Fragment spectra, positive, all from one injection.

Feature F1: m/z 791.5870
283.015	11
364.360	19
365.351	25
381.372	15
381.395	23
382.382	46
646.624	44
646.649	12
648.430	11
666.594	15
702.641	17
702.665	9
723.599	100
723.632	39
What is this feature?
Unknown. Retention 12.2 min.

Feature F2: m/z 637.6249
100.114	8
338.349	7
355.359	9	C23H47O2+
355.377	7
364.357	13	C24H46NO+
381.377	2
381.389	12
388.383	3
619.614	100	C40H79N2O2+ (H2O lost)
620.509	3
637.619	25	C40H81N2O3+ precursor
Best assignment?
Ion C40H81N2O3+, likely [M+H]+ of C40H80N2O3; structure open. Likely class: Fatty Acyls. Retention 12.3 min.

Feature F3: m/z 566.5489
121.065	5	C8H9O+
133.065	6	C9H9O+
145.063	9
147.083	6
163.074	6
195.037	15
282.280	100	C18H36NO+
300.290	37	C18H38NO2+
307.138	6
310.311	97	C20H40NO+
311.303	12
328.324	25	C20H42NO2+
549.260	5
566.555	30	C36H72NO3+ precursor
Which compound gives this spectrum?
Ion C36H72NO3+, likely [M+H]+ of C36H71NO3; structure open. Likely class: Fatty Acyls. Retention 12.3 min.
Structure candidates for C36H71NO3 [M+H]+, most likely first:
  N-hexadecanoyl-N-(2-hydroxyethyl)octadecanamide, CCCCCCCCCCCCCCCCCC(=O)N(CCO)C(=O)CCCCCCCCCCCCCCC: 6%
  CCCCCCCCCCCCCCCCCC(=O)NCCOC(=O)CCCCCCCCCCCCCCC (in silico): 3%
  CCCCCCCCCCCCCCCCCC(=O)OCCNC(=O)CCCCCCCCCCCCCCC (in silico): 3%
  not listed: 88%

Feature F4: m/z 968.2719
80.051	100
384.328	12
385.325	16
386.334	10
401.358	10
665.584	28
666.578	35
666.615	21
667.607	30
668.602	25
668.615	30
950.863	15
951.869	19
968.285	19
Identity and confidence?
Unknown. Retention 12.5 min.

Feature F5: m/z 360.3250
46.067	6
85.031	3
94.066	64	C6H8N+
136.109	4
276.233	100	C18H30NO+ (C6H12 lost)
318.273	32
Annotation?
Ion C24H42NO+, likely [M+H]+ of C24H41NO; structure open. Likely class: Benzene and substituted derivatives. Retention 12.7 min.
Structure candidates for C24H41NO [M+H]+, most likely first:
  CCCCCCCCCCCC(=O)Nc1c(C(C)C)cccc1C(C)C (in silico): 17%
  not listed: 83%

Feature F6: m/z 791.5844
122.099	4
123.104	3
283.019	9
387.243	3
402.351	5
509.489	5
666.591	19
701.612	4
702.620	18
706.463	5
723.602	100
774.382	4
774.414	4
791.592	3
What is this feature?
No annotation. Retention 12.8 min.

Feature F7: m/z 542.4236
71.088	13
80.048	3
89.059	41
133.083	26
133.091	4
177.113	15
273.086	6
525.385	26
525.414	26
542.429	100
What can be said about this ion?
Unknown. Retention 12.9 min.

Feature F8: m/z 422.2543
105.071	31	C8H9+
107.050	58	C7H7O+
119.086	18	C9H11+
133.064	100	C9H9O+
135.081	28	C9H11O+
145.066	20	C10H9O+
147.082	42	C10H11O+
163.075	27	C10H11O2+
181.087	34	C10H13O3+
217.111	8
237.151	8	C14H21O3+
255.083	7
354.135	9
405.221	16
Best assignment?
Ion C23H36NO6+, likely [M+NH4]+ of C23H32O6; structure open. Retention 13.0 min.

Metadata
Source given for the study: unidentified soil organisms
Acquired on: TripleTOF 5600
This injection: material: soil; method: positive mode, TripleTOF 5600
Project: Nitrogen deposition soil samples
Accession: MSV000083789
